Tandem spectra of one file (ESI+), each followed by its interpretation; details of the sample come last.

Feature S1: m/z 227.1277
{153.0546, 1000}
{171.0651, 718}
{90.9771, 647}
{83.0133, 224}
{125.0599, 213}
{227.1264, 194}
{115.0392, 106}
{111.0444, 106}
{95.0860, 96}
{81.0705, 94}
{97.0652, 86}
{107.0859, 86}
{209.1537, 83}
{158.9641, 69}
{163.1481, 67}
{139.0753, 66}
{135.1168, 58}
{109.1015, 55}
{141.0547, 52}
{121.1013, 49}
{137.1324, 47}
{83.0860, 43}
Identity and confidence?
C12H19O4+; most likely C12H18O4 as [M+H]+. No structure assigned. RT = 304 s.
Annotated peaks: 81.0705 = C6H9+; 83.0133 = C4H3O2+; 83.0860 = C6H11+; 95.0860 = C7H11+; 97.0652 = C6H9O+; 107.0859 = C8H11+; 109.1015 = C8H13+; 111.0444 = C6H7O2+; 115.0392 = C5H7O3+; 121.1013 = C9H13+; 125.0599 = C7H9O2+; 135.1168 = C10H15+ (loss of C2H4O4); 137.1324 = C10H17+ (loss of C2H2O4); 139.0753 = C8H11O2+ (loss of C4H8O2); 141.0547 = C7H9O3+ (loss of C5H10O); 153.0546 = C8H9O3+ (loss of C4H10O); 171.0651 = C8H11O4+ (loss of C4H8); 227.1264 = C12H19O4+ precursor

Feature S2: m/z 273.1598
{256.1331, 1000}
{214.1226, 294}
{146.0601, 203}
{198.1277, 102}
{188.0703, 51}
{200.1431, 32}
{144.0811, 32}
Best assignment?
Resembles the [M+H]+ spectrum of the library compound (O=C(O)CNCc1c[nH]c2ccccc12, m/z 205.0972); the precursor differs by +C5H8. 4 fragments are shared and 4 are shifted. Formula C16H20N2O2, [M+H]+. The link is tentative. RT = 267 s.
Annotated peaks: 144.0811 = C10H10N+; 146.0601 = C9H8NO+; 188.0703 = C11H10NO2+ (loss of C5H11N); 198.1277 = C14H16N+ (loss of C2H5NO2); 200.1431 = C14H18N+ (loss of C2H3NO2); 214.1226 = C14H16NO+ (loss of C2H5NO); 256.1331 = C16H18NO2+ (loss of NH3)

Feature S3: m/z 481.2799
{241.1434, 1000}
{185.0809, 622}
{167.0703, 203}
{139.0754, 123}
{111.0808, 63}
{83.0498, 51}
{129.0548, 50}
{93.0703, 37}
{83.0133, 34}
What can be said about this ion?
Composition C26H41O8+; not identified further. RT = 325 s.
Annotated peaks: 83.0498 = C5H7O+; 111.0808 = C7H11O+; 129.0548 = C6H9O3+; 139.0754 = C8H11O2+; 167.0703 = C9H11O3+; 185.0809 = C9H13O4+; 241.1434 = C13H21O4+

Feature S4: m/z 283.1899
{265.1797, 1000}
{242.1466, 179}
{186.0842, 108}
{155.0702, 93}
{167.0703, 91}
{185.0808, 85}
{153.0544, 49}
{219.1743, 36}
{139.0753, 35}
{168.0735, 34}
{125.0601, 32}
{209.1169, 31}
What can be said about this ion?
C16H27O4+; most likely C16H26O4 as [M+H]+. No structure assigned. RT = 327 s.
Annotated peaks: 153.0544 = C8H9O3+; 155.0702 = C8H11O3+; 167.0703 = C9H11O3+; 185.0808 = C9H13O4+ (loss of C7H14); 265.1797 = C16H25O3+ (loss of H2O)

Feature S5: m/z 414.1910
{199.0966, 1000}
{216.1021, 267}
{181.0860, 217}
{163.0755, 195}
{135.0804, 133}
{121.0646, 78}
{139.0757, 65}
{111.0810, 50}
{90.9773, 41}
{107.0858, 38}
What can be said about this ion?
Ion formula probably C23H28NO6+. RT = 322 s.
Annotated peaks: 111.0810 = C7H11O+; 121.0646 = C8H9O+; 135.0804 = C9H11O+; 139.0757 = C8H11O2+; 163.0755 = C10H11O2+; 181.0860 = C10H13O3+; 199.0966 = C10H15O4+; 216.1021 = C13H14NO2+

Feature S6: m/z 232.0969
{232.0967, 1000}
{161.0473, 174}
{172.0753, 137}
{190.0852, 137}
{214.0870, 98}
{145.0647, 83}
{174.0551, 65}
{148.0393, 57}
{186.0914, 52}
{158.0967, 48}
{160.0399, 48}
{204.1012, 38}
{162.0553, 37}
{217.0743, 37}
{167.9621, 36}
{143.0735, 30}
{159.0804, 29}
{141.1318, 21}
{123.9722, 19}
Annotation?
Composition C13H14NO3+; not identified further. RT = 255 s.
Annotated peaks: 143.0735 = C10H9N+•; 145.0647 = C10H9O+ (loss of C3H5NO2); 148.0393 = C8H6NO2+ (loss of C5H8O); 158.0967 = C11H12N+ (loss of C2H2O3); 159.0804 = C11H11O+ (loss of C2H3NO2); 160.0399 = C9H6NO2+ (loss of C4H8O); 161.0473 = C9H7NO2+•; 162.0553 = C9H8NO2+ (loss of C4H6O); 172.0753 = C11H10NO+ (loss of C2H4O2); 174.0551 = C10H8NO2+ (loss of C3H6O); 186.0914 = C12H12NO+ (loss of CH2O2); 214.0870 = C13H12NO2+ (loss of H2O); 217.0743 = C12H11NO3+•; 232.0967 = C13H14NO3+ precursor

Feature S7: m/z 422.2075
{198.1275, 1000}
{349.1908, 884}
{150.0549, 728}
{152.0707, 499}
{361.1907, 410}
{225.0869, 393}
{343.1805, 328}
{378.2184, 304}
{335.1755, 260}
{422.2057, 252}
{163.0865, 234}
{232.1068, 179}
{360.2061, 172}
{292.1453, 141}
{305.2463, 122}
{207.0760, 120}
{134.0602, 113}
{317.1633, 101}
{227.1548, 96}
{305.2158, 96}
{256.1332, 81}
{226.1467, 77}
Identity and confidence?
C24H28N3O4+; most likely C24H27N3O4 as [M+H]+. No structure assigned. RT = 284 s.
Annotated peaks: 134.0602 = C8H8NO+; 150.0549 = C8H8NO2+; 152.0707 = C8H10NO2+; 163.0865 = C9H11N2O+; 198.1275 = C14H16N+; 207.0760 = C10H11N2O3+; 225.0869 = C10H13N2O4+; 227.1548 = C15H19N2+; 256.1332 = C16H18NO2+; 292.1453 = C18H18N3O+; 317.1633 = C18H23NO4+•; 335.1755 = C21H23N2O2+ (loss of C3H5NO2); 343.1805 = C23H23N2O+ (loss of CH5NO3); 349.1908 = C22H25N2O2+ (loss of C2H3NO2); 360.2061 = C23H26N3O+ (loss of CH2O3); 361.1907 = C23H25N2O2+ (loss of CH3NO2); 378.2184 = C23H28N3O2+ (loss of CO2); 422.2057 = C24H28N3O4+ precursor

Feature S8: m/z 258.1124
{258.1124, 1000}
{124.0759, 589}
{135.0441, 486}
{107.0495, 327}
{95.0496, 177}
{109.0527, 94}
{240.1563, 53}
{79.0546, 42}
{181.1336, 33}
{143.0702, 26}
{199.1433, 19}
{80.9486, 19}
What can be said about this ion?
C15H16NO3+; most likely C15H15NO3 as [M+H]+. No structure assigned. RT = 288 s.
Annotated peaks: 79.0546 = C6H7+; 95.0496 = C6H7O+; 107.0495 = C7H7O+; 124.0759 = C7H10NO+; 135.0441 = C8H7O2+; 143.0702 = C7H11O3+; 258.1124 = C15H16NO3+ precursor

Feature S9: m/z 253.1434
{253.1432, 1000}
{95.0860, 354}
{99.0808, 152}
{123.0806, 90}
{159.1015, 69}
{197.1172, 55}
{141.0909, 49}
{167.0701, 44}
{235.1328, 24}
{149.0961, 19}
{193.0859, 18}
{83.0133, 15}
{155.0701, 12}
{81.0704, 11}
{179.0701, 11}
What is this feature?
Composition C14H21O4+; not identified further. RT = 292 s.
Annotated peaks: 83.0133 = C4H3O2+; 95.0860 = C7H11+; 99.0808 = C6H11O+; 123.0806 = C8H11O+; 141.0909 = C8H13O2+; 149.0961 = C10H13O+; 159.1015 = C8H15O3+ (loss of C6H6O); 167.0701 = C9H11O3+ (loss of C5H10O); 193.0859 = C11H13O3+ (loss of C3H8O); 197.1172 = C11H17O3+ (loss of C3H4O); 235.1328 = C14H19O3+ (loss of H2O); 253.1432 = C14H21O4+ precursor

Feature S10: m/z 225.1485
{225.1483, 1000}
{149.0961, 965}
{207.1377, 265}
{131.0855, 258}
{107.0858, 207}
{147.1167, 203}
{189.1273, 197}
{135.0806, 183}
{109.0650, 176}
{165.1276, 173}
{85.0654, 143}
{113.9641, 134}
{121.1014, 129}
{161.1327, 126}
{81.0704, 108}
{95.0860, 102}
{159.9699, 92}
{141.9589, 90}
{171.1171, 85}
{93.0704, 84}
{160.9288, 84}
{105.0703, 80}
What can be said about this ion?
Composition C13H21O3+; not identified further. RT = 307 s.
Annotated peaks: 81.0704 = C6H9+; 85.0654 = C5H9O+; 93.0704 = C7H9+; 95.0860 = C7H11+; 105.0703 = C8H9+; 107.0858 = C8H11+; 109.0650 = C7H9O+; 121.1014 = C9H13+; 131.0855 = C10H11+ (loss of C3H10O3); 135.0806 = C9H11O+ (loss of C4H10O2); 147.1167 = C11H15+ (loss of C2H6O3); 149.0961 = C10H13O+ (loss of C3H8O2); 161.1327 = C12H17+ (loss of CH2O2 + H2O); 165.1276 = C11H17O+ (loss of C2H4O2); 171.1171 = C13H15+ (loss of 3 H2O); 189.1273 = C13H17O+ (loss of 2 H2O); 207.1377 = C13H19O2+ (loss of H2O); 225.1483 = C13H21O3+ precursor

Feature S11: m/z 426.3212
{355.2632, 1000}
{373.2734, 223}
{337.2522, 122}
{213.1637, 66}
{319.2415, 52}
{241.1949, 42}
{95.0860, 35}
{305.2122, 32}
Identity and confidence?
cholic acid, C24H40O5, [M+NH4]+, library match (level 2). SMILES CC(CCC(=O)O)C1CCC2C3C(O)CC4CC(O)CCC4(C)C3CC(O)C12C. Belongs to Lipids and lipid-like molecules / Steroids and steroid derivatives. RT = 319 s.
Annotated peaks: 95.0860 = C7H11+; 213.1637 = C16H21+; 337.2522 = C24H33O+ (loss of H11NO4); 355.2632 = C24H35O2+ (loss of H9NO3); 373.2734 = C24H37O3+ (loss of 2 H2O + NH3)

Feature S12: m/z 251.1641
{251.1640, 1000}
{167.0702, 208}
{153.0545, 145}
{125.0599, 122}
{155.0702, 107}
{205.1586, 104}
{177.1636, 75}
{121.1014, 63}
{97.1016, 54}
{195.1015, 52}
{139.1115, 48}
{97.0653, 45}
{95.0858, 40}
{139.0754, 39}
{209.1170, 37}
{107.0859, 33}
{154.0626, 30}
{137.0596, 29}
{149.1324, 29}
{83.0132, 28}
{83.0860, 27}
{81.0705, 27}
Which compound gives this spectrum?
Composition C15H23O3+; not identified further. Class: Pyrans. RT = 300 s.
Annotated peaks: 81.0705 = C6H9+; 83.0132 = C4H3O2+; 83.0860 = C6H11+; 95.0858 = C7H11+; 97.0653 = C6H9O+; 97.1016 = C7H13+; 107.0859 = C8H11+; 121.1014 = C9H13+; 125.0599 = C7H9O2+; 137.0596 = C8H9O2+; 139.0754 = C8H11O2+; 139.1115 = C9H15O+; 149.1324 = C11H17+; 153.0545 = C8H9O3+ (loss of C7H14); 154.0626 = C8H10O3+•; 155.0702 = C8H11O3+ (loss of C7H12); 167.0702 = C9H11O3+ (loss of C6H12); 177.1636 = C13H21+ (loss of C2H2O3); 195.1015 = C11H15O3+ (loss of C4H8); 205.1586 = C14H21O+ (loss of CH2O2); 209.1170 = C12H17O3+ (loss of C3H6); 251.1640 = C15H23O3+ precursor

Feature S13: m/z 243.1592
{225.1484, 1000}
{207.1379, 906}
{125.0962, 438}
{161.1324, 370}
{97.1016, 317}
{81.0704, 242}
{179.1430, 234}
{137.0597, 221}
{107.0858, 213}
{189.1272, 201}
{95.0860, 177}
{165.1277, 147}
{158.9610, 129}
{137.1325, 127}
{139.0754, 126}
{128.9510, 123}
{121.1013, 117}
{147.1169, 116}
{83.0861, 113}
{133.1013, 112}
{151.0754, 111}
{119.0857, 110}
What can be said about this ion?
C13H23O4+; most likely C13H22O4 as [M+H]+. No structure assigned. RT = 265 s.
Annotated peaks: 81.0704 = C6H9+; 83.0861 = C6H11+; 95.0860 = C7H11+; 97.1016 = C7H13+; 107.0858 = C8H11+; 119.0857 = C9H11+; 121.1013 = C9H13+; 125.0962 = C8H13O+; 133.1013 = C10H13+; 137.1325 = C10H17+; 139.0754 = C8H11O2+; 147.1169 = C11H15+ (loss of C2H8O4); 161.1324 = C12H17+ (loss of CH6O4); 165.1277 = C11H17O+ (loss of C2H6O3); 179.1430 = C12H19O+ (loss of CH2O2 + H2O); 189.1272 = C13H17O+ (loss of 3 H2O); 207.1379 = C13H19O2+ (loss of 2 H2O); 225.1484 = C13H21O3+ (loss of H2O)

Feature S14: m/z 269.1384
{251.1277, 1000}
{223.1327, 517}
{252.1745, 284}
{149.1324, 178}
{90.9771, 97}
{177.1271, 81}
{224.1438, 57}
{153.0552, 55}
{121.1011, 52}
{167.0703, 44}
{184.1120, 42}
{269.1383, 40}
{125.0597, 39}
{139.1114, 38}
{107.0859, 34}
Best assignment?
C14H21O5+; most likely C14H20O5 as [M+H]+. No structure assigned. RT = 287 s.
Annotated peaks: 121.1011 = C9H13+; 149.1324 = C11H17+; 153.0552 = C8H9O3+; 167.0703 = C9H11O3+; 177.1271 = C12H17O+ (loss of C2H4O4); 223.1327 = C13H19O3+ (loss of CH2O2); 251.1277 = C14H19O4+ (loss of H2O); 269.1383 = C14H21O5+ precursor

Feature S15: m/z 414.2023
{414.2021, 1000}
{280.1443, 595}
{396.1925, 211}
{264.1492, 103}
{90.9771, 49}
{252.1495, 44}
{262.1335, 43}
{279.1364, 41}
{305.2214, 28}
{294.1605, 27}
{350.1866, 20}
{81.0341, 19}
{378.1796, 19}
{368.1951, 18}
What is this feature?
C22H28N3O5+; most likely C22H27N3O5 as [M+H]+. No structure assigned. RT = 280 s.
Annotated peaks: 252.1495 = C16H18N3+; 262.1335 = C17H16N3+; 264.1492 = C17H18N3+; 280.1443 = C17H18N3O+; 294.1605 = C18H20N3O+; 396.1925 = C22H26N3O4+ (loss of H2O); 414.2021 = C22H28N3O5+ precursor

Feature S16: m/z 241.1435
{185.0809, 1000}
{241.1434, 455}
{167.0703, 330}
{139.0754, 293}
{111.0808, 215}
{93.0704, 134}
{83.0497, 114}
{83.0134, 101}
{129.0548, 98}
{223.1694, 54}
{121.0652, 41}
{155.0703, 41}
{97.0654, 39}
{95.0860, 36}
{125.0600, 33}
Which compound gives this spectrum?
C13H21O4+; most likely C13H20O4 as [M+H]+. No structure assigned. RT = 321 s.
Annotated peaks: 83.0134 = C4H3O2+; 83.0497 = C5H7O+; 93.0704 = C7H9+; 111.0808 = C7H11O+; 121.0652 = C8H9O+; 129.0548 = C6H9O3+; 139.0754 = C8H11O2+; 155.0703 = C8H11O3+ (loss of C5H10O); 167.0703 = C9H11O3+ (loss of C4H10O); 185.0809 = C9H13O4+ (loss of C4H8); 241.1434 = C13H21O4+ precursor

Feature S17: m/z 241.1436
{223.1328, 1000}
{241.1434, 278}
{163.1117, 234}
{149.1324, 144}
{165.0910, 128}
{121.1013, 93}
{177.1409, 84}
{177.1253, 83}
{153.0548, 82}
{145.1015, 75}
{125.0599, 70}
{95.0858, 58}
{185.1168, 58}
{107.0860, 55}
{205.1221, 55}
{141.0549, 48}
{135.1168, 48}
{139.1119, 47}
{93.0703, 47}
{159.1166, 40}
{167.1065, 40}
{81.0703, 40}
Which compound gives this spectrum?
Composition C13H21O4+; not identified further. This ion alone may not settle the call. RT = 266 s.
Annotated peaks: 93.0703 = C7H9+; 95.0858 = C7H11+; 107.0860 = C8H11+; 121.1013 = C9H13+; 125.0599 = C7H9O2+; 135.1168 = C10H15+; 139.1119 = C9H15O+; 141.0549 = C7H9O3+; 145.1015 = C11H13+ (loss of C2H8O4); 149.1324 = C11H17+ (loss of C2H4O4); 153.0548 = C8H9O3+ (loss of C5H12O); 159.1166 = C12H15+ (loss of CH6O4); 163.1117 = C11H15O+ (loss of C2H6O3); 165.0910 = C10H13O2+ (loss of C3H8O2); 167.1065 = C10H15O2+ (loss of C3H6O2); 185.1168 = C10H17O3+ (loss of C3H4O); 205.1221 = C13H17O2+ (loss of 2 H2O); 223.1328 = C13H19O3+ (loss of H2O); 241.1434 = C13H21O4+ precursor

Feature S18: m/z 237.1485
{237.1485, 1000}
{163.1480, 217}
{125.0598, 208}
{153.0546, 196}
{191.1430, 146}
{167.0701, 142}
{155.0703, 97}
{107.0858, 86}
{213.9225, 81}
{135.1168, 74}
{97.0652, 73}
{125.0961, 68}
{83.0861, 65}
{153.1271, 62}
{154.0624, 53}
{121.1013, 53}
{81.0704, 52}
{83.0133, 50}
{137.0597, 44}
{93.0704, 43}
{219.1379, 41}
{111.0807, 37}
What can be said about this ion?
Composition C14H21O3+; not identified further. RT = 284 s.
Annotated peaks: 81.0704 = C6H9+; 83.0133 = C4H3O2+; 83.0861 = C6H11+; 93.0704 = C7H9+; 97.0652 = C6H9O+; 107.0858 = C8H11+; 111.0807 = C7H11O+; 121.1013 = C9H13+; 125.0598 = C7H9O2+; 125.0961 = C8H13O+; 135.1168 = C10H15+; 137.0597 = C8H9O2+; 153.0546 = C8H9O3+ (loss of C6H12); 153.1271 = C10H17O+ (loss of C4H4O2); 154.0624 = C8H10O3+•; 155.0703 = C8H11O3+ (loss of C6H10); 163.1480 = C12H19+ (loss of C2H2O3); 167.0701 = C9H11O3+ (loss of C5H10); 191.1430 = C13H19O+ (loss of CH2O2); 219.1379 = C14H19O2+ (loss of H2O); 237.1485 = C14H21O3+ precursor

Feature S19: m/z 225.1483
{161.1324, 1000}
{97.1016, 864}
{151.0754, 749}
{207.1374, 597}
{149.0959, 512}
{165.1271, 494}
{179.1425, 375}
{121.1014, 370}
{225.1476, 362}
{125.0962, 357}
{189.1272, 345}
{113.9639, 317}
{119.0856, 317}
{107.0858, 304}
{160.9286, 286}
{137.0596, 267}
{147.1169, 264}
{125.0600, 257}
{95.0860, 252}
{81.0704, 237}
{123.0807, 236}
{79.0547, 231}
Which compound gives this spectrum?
Composition C13H21O3+; not identified further. RT = 252 s.
Annotated peaks: 79.0547 = C6H7+; 81.0704 = C6H9+; 95.0860 = C7H11+; 97.1016 = C7H13+; 107.0858 = C8H11+; 119.0856 = C9H11+; 121.1014 = C9H13+; 123.0807 = C8H11O+; 125.0600 = C7H9O2+; 125.0962 = C8H13O+; 137.0596 = C8H9O2+ (loss of C5H12O); 147.1169 = C11H15+ (loss of C2H6O3); 149.0959 = C10H13O+ (loss of C3H8O2); 151.0754 = C9H11O2+ (loss of C4H10O); 161.1324 = C12H17+ (loss of CH2O2 + H2O); 165.1271 = C11H17O+ (loss of C2H4O2); 179.1425 = C12H19O+ (loss of CH2O2); 189.1272 = C13H17O+ (loss of 2 H2O); 207.1374 = C13H19O2+ (loss of H2O); 225.1476 = C13H21O3+ precursor

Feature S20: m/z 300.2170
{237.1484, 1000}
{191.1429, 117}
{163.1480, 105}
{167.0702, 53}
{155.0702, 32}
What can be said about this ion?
C16H30NO4+; most likely C16H26O4 as [M+NH4]+. No structure assigned. RT = 279 s.
Annotated peaks: 163.1480 = C12H19+; 191.1429 = C13H19O+; 237.1484 = C14H21O3+ (loss of C2H9NO)

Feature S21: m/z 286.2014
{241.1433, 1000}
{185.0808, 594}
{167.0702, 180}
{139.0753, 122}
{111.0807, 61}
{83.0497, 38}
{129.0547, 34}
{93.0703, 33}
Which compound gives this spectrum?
Composition C15H28NO4+; not identified further. RT = 332 s.
Annotated peaks: 111.0807 = C7H11O+; 139.0753 = C8H11O2+; 185.0808 = C9H13O4+; 241.1433 = C13H21O4+ (loss of C2H7N)

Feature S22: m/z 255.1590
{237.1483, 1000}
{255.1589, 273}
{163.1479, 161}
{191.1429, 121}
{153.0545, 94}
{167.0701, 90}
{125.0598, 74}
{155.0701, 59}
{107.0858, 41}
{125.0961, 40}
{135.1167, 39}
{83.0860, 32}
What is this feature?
C14H23O4+; most likely C14H22O4 as [M+H]+. No structure assigned. RT = 291 s.
Annotated peaks: 107.0858 = C8H11+; 125.0598 = C7H9O2+; 125.0961 = C8H13O+; 153.0545 = C8H9O3+; 155.0701 = C8H11O3+; 163.1479 = C12H19+ (loss of C2H4O4); 167.0701 = C9H11O3+ (loss of C5H12O); 191.1429 = C13H19O+ (loss of CH2O2 + H2O); 237.1483 = C14H21O3+ (loss of H2O); 255.1589 = C14H23O4+ precursor

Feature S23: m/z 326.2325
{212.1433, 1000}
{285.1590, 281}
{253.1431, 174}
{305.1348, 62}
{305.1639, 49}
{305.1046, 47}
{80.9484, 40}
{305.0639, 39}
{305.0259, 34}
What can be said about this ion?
Composition C18H32NO4+; not identified further. RT = 293 s.
Annotated peaks: 212.1433 = C15H18N+; 253.1431 = C14H21O4+ (loss of C4H11N)
Structure candidates for C18H31NO4 [M+H]+, most likely first: Bisoprolol, CC(C)NCC(O)COc1ccc(COCCOC(C)C)cc1 (21%); none of these (79%)

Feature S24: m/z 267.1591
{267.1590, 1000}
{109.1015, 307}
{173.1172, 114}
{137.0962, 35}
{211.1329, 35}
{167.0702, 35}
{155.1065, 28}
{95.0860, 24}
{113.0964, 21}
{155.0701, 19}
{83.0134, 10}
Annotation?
Composition C15H23O4+; not identified further. RT = 323 s.
Annotated peaks: 95.0860 = C7H11+; 109.1015 = C8H13+; 113.0964 = C7H13O+; 137.0962 = C9H13O+; 155.0701 = C8H11O3+; 155.1065 = C9H15O2+; 167.0702 = C9H11O3+; 173.1172 = C9H17O3+ (loss of C6H6O); 211.1329 = C12H19O3+ (loss of C3H4O); 267.1590 = C15H23O4+ precursor

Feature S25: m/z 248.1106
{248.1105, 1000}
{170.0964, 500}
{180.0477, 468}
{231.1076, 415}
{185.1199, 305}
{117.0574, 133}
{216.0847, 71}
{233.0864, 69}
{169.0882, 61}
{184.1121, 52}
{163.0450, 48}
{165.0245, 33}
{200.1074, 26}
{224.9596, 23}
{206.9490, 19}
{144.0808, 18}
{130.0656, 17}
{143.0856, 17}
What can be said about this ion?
Composition C14H18NOS+; not identified further. Class: Indoles and derivatives. RT = 337 s.
Annotated peaks: 117.0574 = C8H7N+•; 169.0882 = C12H11N+•; 170.0964 = C12H12N+ (loss of C2H6OS); 180.0477 = C9H10NOS+ (loss of C5H8); 184.1121 = C13H14N+ (loss of CH4OS); 185.1199 = C13H15N+•; 200.1074 = C13H14NO+ (loss of CH4S); 216.0847 = C13H14NS+ (loss of CH4O); 231.1076 = C14H17NS+•; 233.0864 = C13H15NOS+•; 248.1105 = C14H18NOS+ precursor

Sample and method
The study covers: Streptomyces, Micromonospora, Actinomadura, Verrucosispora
MS platform: Q Exactive
Preparation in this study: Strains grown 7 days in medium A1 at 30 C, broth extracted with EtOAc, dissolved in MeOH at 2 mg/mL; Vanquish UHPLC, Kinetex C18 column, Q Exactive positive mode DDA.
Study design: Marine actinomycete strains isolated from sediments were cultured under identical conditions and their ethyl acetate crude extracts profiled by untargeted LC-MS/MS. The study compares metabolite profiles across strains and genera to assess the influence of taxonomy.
Time: 7 days
Strain: PTE-072
Medium: medium A1
Method: Q Exactive, C18, positive mode
Extract: ethyl acetate
Material: bacterial culture crude extract
Dataset: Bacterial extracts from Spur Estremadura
